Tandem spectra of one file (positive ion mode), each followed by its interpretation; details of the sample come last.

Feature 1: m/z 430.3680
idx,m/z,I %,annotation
1,79.0544,6,C6H7+
2,81.0702,10,C6H9+
3,91.0543,25,C7H7+
4,93.0700,39,C7H9+
5,95.0855,11,C7H11+
6,107.0857,14,C8H11+
7,108.0809,7,C7H10N+
8,109.1013,5,C8H13+
9,110.0963,5,C7H12N+
10,119.0856,74,C9H11+
11,121.1011,7,C9H13+
12,131.0857,34,C10H11+
13,133.1017,7,C10H13+
14,136.1122,100,C9H14N+
15,148.1123,25,C10H14N+
16,149.0961,60,C10H13O+
17,151.1119,36,C10H15O+
18,166.0863,6,C9H12NO2+
19,166.1227,39,C10H16NO+
20,168.1384,51,C10H18NO+
21,398.3423,10,C27H44NO+ (CH4O lost)
22,430.3686,31,C28H48NO2+ precursor
Ion formula C28H48NO2+; adduct and structure open. Confidence 1.00. RT 707 s.

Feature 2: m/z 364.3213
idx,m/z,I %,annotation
1,82.0653,100,C5H8N+
2,83.0493,22,C5H7O+
3,100.0758,54,C5H10NO+
Ion formula C23H42NO2+; adduct and structure open. Confidence 0.99. RT 697 s.

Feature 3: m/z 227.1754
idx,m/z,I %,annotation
1,83.0857,5,C6H11+
2,100.1122,100,C6H14N+
3,209.1652,31,C12H21N2O+ (H2O lost)
4,227.1758,51,C12H23N2O2+ precursor
Ion formula C12H23N2O2+; adduct and structure open. Confidence 1.00. RT 684 s.

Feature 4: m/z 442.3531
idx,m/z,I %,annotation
1,81.0701,29,C6H9+
2,91.0542,7,C7H7+
3,93.0699,34,C7H9+
4,95.0856,14,C7H11+
5,99.0805,18,C6H11O+
6,105.0699,13,C8H9+
7,107.0856,29,C8H11+
8,109.1013,9,C8H13+
9,111.1171,10,C8H15+
10,119.0857,11,C9H11+
11,123.1171,10,C9H15+
12,127.1119,20,C8H15O+
13,133.1013,77,C10H13+
14,135.1169,11,C10H15+
15,141.1276,9,C9H17O+
16,147.1171,14,C11H15+
17,151.1119,36,C10H15O+
18,156.1021,18,C8H14NO2+
19,243.1955,21,C14H27O3+
20,257.2114,100,C15H29O3+
21,285.2061,16,C16H29O4+
22,407.3174,12,
Ion formula C25H48NO5+; adduct and structure open. Confidence 0.97. RT 675 s.

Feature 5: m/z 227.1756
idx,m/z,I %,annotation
1,83.0857,4,C6H11+
2,100.1121,100,C6H14N+
3,209.1651,33,C12H21N2O+ (H2O lost)
4,227.1757,55,C12H23N2O2+ precursor
Ion formula C12H23N2O2+; adduct and structure open. Confidence 1.00. RT 690 s.

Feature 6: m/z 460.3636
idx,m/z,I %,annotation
1,81.0701,6,C6H9+
2,93.0700,5,C7H9+
3,99.0805,6,C6H11O+
4,119.0856,18,C9H11+
5,141.1275,10,C9H17O+
6,257.2113,100,C15H29O3+
7,271.1905,16,C15H27O4+
8,411.3106,6,C24H43O5+ (CH7NO lost)
Likely formula C25H46O6 ([M+NH4]+, ion C25H50NO6+). Confidence 0.96. RT 686 s.

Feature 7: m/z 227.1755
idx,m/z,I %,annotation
1,100.1121,100,C6H14N+
2,209.1651,31,C12H21N2O+ (H2O lost)
3,227.1759,54,C12H23N2O2+ precursor
Ion formula C12H23N2O2+; adduct and structure open. Confidence 1.00. RT 676 s.

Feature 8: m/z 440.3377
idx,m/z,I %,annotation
1,81.0701,80,C6H9+
2,85.0650,16,C5H9O+
3,95.0856,35,C7H11+
4,105.0701,18,C8H9+
5,109.1013,15,C8H13+
6,111.0804,27,C7H11O+
7,119.0855,17,C9H11+
8,121.1012,14,C9H13+
9,137.1326,67,C10H17+
10,145.1011,17,C11H13+
11,159.1172,19,C12H15+
12,161.1328,48,C12H17+
13,173.1328,13,C13H17+
14,201.1639,78,C15H21+
15,219.1408,18,
16,219.1746,100,C15H23O+
17,237.1488,77,C14H21O3+
18,237.1853,89,C15H25O2+
19,255.1596,15,C14H23O4+
20,255.1954,19,C15H27O3+
21,391.2827,13,
22,391.3273,24,
The ion is best explained as C25H46NO5+. RT 697 s.

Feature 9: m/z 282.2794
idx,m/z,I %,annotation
1,81.0700,27,C6H9+
2,82.0652,12,C5H8N+
3,83.0857,47,C6H11+
4,93.0701,12,C7H9+
5,95.0856,27,C7H11+
6,97.0649,10,C6H9O+
7,97.1013,50,C7H13+
8,100.0757,22,C5H10NO+
9,107.0857,14,C8H11+
10,109.1012,21,C8H13+
11,111.0804,17,C7H11O+
12,111.1170,24,C8H15+
13,114.0914,21,C6H12NO+
14,121.1012,25,C9H13+
15,125.0963,10,C8H13O+
16,128.1070,12,C7H14NO+
17,135.1168,29,C10H15+
18,149.1327,19,C11H17+
19,163.1476,12,
20,247.2421,36,C18H31+ (H2O + NH3 lost)
21,265.2530,27,C18H33O+ (NH3 lost)
22,282.2787,100,C18H36NO+ precursor
Ion formula C18H36NO+; adduct and structure open. Class: Fatty Acyls. Possibly formed in the source. Confidence 1.00. RT 705 s.

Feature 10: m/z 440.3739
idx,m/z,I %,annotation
1,81.0701,40,C6H9+
2,93.0700,8,C7H9+
3,95.0856,22,C7H11+
4,105.0699,12,C8H9+
5,107.0857,9,C8H11+
6,109.1014,8,C8H13+
7,119.0857,11,C9H11+
8,121.1013,11,C9H13+
9,133.1014,11,C10H13+
10,137.1326,41,C10H17+
11,145.1013,15,C11H13+
12,149.1327,6,C11H17+
13,155.1432,6,C10H19O+
14,159.1171,14,C12H15+
15,161.1326,44,C12H17+
16,173.1328,9,C13H17+
17,201.1638,96,C15H21+
18,219.1746,100,C15H23O+
19,237.1505,6,
20,237.1851,75,C15H25O2+
21,255.1955,17,C15H27O3+
22,391.3215,22,C25H43O3+ (CH7NO lost)
Ion formula C26H50NO4+; adduct and structure open. Confidence 0.91. RT 705 s.

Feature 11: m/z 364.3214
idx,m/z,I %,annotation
1,82.0653,100,C5H8N+
2,83.0494,21,C5H7O+
3,89.0599,6,
4,95.0856,4,C7H11+
5,100.0758,47,C5H10NO+
6,151.0960,6,
7,228.1962,7,C13H26NO2+
Ion formula C23H42NO2+; adduct and structure open. Confidence 0.99. RT 691 s.

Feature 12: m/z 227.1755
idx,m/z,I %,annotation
1,83.0857,4,C6H11+
2,100.1121,100,C6H14N+
3,209.1650,31,C12H21N2O+ (H2O lost)
4,227.1756,51,C12H23N2O2+ precursor
Ion formula C12H23N2O2+; adduct and structure open. Confidence 1.00. RT 708 s.

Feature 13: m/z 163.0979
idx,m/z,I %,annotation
1,81.0449,38,C4H5N2+ (C4H6N2 lost)
2,82.0527,41,
3,95.0604,11,C5H7N2+ (C3H4N2 lost)
4,97.0761,14,C5H9N2+ (C3H2N2 lost)
5,121.0761,4,C7H9N2+ (CH2N2 lost)
6,122.0714,100,C6H8N3+ (C2H3N lost)
7,123.0792,38,C6H9N3+•
8,136.0871,41,C7H10N3+ (HCN lost)
9,140.0820,21,
10,163.0980,100,C8H11N4+ precursor
Ion formula C8H11N4+; adduct and structure open. Confidence 1.00. RT 712 s.

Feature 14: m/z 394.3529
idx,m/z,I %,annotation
1,81.0701,4,C6H9+
2,85.1014,16,C6H13+
3,89.0598,85,
4,95.0492,4,C6H7O+
5,107.0703,6,C4H11O3+
6,113.0599,4,C6H9O2+
7,133.0860,47,
8,151.0968,9,C6H15O4+
9,177.1124,9,
10,187.1485,5,C14H19+
11,195.1228,100,C8H19O5+
12,349.2573,4,
13,377.3264,11,C21H45O5+ (NH3 lost)
14,394.3524,4,C21H48NO5+ precursor
Likely formula C21H44O5 ([M+NH4]+, ion C21H48NO5+). Class: Organooxygen compounds. Confidence 0.94. RT 671 s.
Ranked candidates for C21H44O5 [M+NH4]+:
  2-[2-[2-(2-tridecoxyethoxy)ethoxy]ethoxy]ethanol, CCCCCCCCCCCCCOCCOCCOCCOCCO, p=13%
  2-[2-[2-(2-tridecan-7-yloxyethoxy)ethoxy]ethoxy]ethanol, CCCCCCC(CCCCCC)OCCOCCOCCOCCO, p=6%
  CCCCCCCCCCCC(C)OCCOCCOCCOCCO (in silico), p=4%
  none of these, p=77%

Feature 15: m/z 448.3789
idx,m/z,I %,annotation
1,81.0701,6,C6H9+
2,95.0856,6,C7H11+
3,107.0856,4,C8H11+
4,109.1012,11,C8H13+
5,137.0963,4,C9H13O+
6,149.0962,6,C10H13O+
7,154.1227,54,C9H16NO+
8,156.1384,5,C9H18NO+
9,166.1227,10,C10H16NO+
10,186.1490,100,C10H20NO2+
11,398.3422,5,C27H44NO+ (CH6O2 lost)
12,416.3523,8,C27H46NO2+ (CH4O lost)
13,448.3789,24,C28H50NO3+ precursor
Best ion formula, uncertain: C28H50NO3+. Confidence 0.87. RT 700 s.

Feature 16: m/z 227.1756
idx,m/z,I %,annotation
1,83.0857,4,C6H11+
2,100.1121,100,C6H14N+
3,209.1651,30,C12H21N2O+ (H2O lost)
4,227.1757,51,C12H23N2O2+ precursor
Ion formula C12H23N2O2+; adduct and structure open. Confidence 1.00. RT 696 s.

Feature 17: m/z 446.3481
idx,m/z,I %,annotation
1,81.0701,9,C6H9+
2,93.0699,17,C7H9+
3,95.0856,4,C7H11+
4,99.0805,9,C6H11O+
5,133.1013,15,C10H13+
6,141.1274,10,C9H17O+
7,151.1119,12,C10H15O+
8,243.1955,5,C14H27O3+
9,257.2113,100,C15H29O3+
10,397.2954,6,C23H41O5+ (CH7NO lost)
Likely formula C24H44O6 ([M+NH4]+, ion C24H48NO6+). Confidence 0.78. RT 678 s.

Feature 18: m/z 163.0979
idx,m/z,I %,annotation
1,81.0449,35,C4H5N2+ (C4H6N2 lost)
2,82.0527,38,
3,95.0604,11,C5H7N2+ (C3H4N2 lost)
4,97.0761,16,C5H9N2+ (C3H2N2 lost)
5,107.0492,4,
6,122.0714,97,C6H8N3+ (C2H3N lost)
7,123.0792,37,C6H9N3+•
8,136.0870,37,C7H10N3+ (HCN lost)
9,140.0820,21,
10,163.0980,100,C8H11N4+ precursor
Ion formula C8H11N4+; adduct and structure open. Confidence 1.00. RT 700 s.

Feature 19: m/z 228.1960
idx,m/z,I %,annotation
1,81.0700,41,C6H9+
2,83.0856,36,C6H11+
3,93.0699,13,C7H9+
4,95.0855,100,C7H11+
5,97.0648,8,C6H9O+
6,97.1012,29,C7H13+
7,105.0699,7,C8H9+
8,107.0855,7,C8H11+
9,109.1012,67,C8H13+
10,111.0804,11,C7H11O+
11,119.0855,17,C9H11+
12,123.1168,9,C9H15+
13,133.1012,21,C10H13+ (C3H13NO2 lost)
14,135.1168,6,C10H15+ (C3H11NO2 lost)
15,137.0961,9,
16,147.1168,12,C11H15+ (C2H11NO2 lost)
17,149.1325,8,C11H17+ (C2H9NO2 lost)
18,151.1481,12,C11H19+ (C2H7NO2 lost)
19,175.1481,70,C13H19+ (2 H2O + NH3 lost)
20,193.1586,31,C13H21O+ (H2O + NH3 lost)
21,211.1693,11,C13H23O2+ (NH3 lost)
22,228.1962,14,C13H26NO2+ precursor
Ion formula C13H26NO2+; adduct and structure open. Class: Fatty Acyls. Confidence 1.00. RT 677 s.

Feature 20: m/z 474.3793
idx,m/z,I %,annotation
1,81.0700,14,C6H9+
2,85.0649,5,C5H9O+
3,93.0698,5,C7H9+
4,95.0856,13,C7H11+
5,109.1012,15,C8H13+
6,113.0597,8,C6H9O2+
7,127.0754,5,C7H11O2+
8,137.1326,8,C10H17+
9,151.1120,5,C10H15O+
10,185.1173,100,C10H17O3+
11,213.1484,12,C12H21O3+
12,221.1538,6,C14H21O2+
13,239.1642,22,C14H23O3+
14,256.1909,8,C14H26NO3+
15,257.1748,7,C14H25O4+
16,257.2112,5,C15H29O3+
17,303.2169,17,C16H31O5+
Best ion formula, uncertain: C26H52NO6+. Confidence 0.84. RT 699 s.

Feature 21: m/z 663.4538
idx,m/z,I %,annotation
1,327.0783,23,
2,383.1408,43,C22H24O4P+
3,439.2035,62,C26H32O4P+
4,495.2661,100,C30H40O4P+
5,551.3286,49,C34H48O4P+
6,607.3914,33,C38H56O4P+ (C4H8 lost)
7,663.4537,8,C42H64O4P+ precursor
Putatively Tris(2,4-di-tert-butylphenyl)phosphate (C42H63O4P, [M+H]+): CC(C)(C)c1ccc(OP(=O)(Oc2ccc(C(C)(C)C)cc2C(C)(C)C)Oc2ccc(C(C)(C)C)cc2C(C)(C)C)c(C(C)(C)C)c1. Belongs to Organic acids and derivatives / Organic phosphoric acids and derivatives. RT 711 s.

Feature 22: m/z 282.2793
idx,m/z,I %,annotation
1,81.0701,30,C6H9+
2,83.0857,50,C6H11+
3,85.1014,11,C6H13+
4,93.0700,16,C7H9+
5,95.0856,34,C7H11+
6,97.0649,16,C6H9O+
7,97.1013,55,C7H13+
8,100.0758,20,C5H10NO+
9,107.0856,17,C8H11+
10,109.1013,21,C8H13+
11,111.0806,18,C7H11O+
12,111.1170,25,C8H15+
13,114.0914,22,C6H12NO+
14,121.1013,24,C9H13+
15,125.0965,10,C8H13O+
16,128.1070,14,C7H14NO+
17,135.1169,33,C10H15+
18,149.1327,25,C11H17+
19,163.1480,11,
20,247.2423,36,C18H31+ (H2O + NH3 lost)
21,265.2531,35,C18H33O+ (NH3 lost)
22,282.2791,100,C18H36NO+ precursor
Ion formula C18H36NO+; adduct and structure open. Class: Fatty Acyls. Confidence 1.00. RT 689 s.

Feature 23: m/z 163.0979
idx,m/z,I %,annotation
1,81.0449,35,C4H5N2+ (C4H6N2 lost)
2,82.0527,38,
3,95.0604,10,C5H7N2+ (C3H4N2 lost)
4,97.0761,14,C5H9N2+ (C3H2N2 lost)
5,122.0714,100,C6H8N3+ (C2H3N lost)
6,123.0791,38,C6H9N3+•
7,136.0871,37,C7H10N3+ (HCN lost)
8,140.0819,21,
9,163.0979,92,C8H11N4+ precursor
Ion formula C8H11N4+; adduct and structure open. Confidence 1.00. RT 706 s.

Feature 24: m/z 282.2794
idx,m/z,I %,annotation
1,81.0701,28,C6H9+
2,83.0857,47,C6H11+
3,93.0699,14,C7H9+
4,95.0856,34,C7H11+
5,97.0648,14,C6H9O+
6,97.1014,47,C7H13+
7,100.0758,21,C5H10NO+
8,107.0857,16,C8H11+
9,109.1013,23,C8H13+
10,111.0805,15,C7H11O+
11,111.1170,27,C8H15+
12,114.0914,20,C6H12NO+
13,121.1013,27,C9H13+
14,123.1170,9,C9H15+
15,128.1069,12,C7H14NO+
16,135.1168,30,C10H15+
17,149.1329,19,C11H17+
18,163.1484,13,
19,177.1640,10,
20,247.2425,41,C18H31+ (H2O + NH3 lost)
21,265.2528,35,C18H33O+ (NH3 lost)
22,282.2787,100,C18H36NO+ precursor
C18H35NO, seen as [M+H]+: FA 18:1 amide. Compound class: fatty acid amide. RT 696 s.

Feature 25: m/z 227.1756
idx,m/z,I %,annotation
1,83.0857,4,C6H11+
2,100.1121,100,C6H14N+
3,209.1650,31,C12H21N2O+ (H2O lost)
4,227.1757,52,C12H23N2O2+ precursor
Ion formula C12H23N2O2+; adduct and structure open. Confidence 1.00. RT 702 s.

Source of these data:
Source given for the study: environmental samples
Acquired on: Q Exactive
Study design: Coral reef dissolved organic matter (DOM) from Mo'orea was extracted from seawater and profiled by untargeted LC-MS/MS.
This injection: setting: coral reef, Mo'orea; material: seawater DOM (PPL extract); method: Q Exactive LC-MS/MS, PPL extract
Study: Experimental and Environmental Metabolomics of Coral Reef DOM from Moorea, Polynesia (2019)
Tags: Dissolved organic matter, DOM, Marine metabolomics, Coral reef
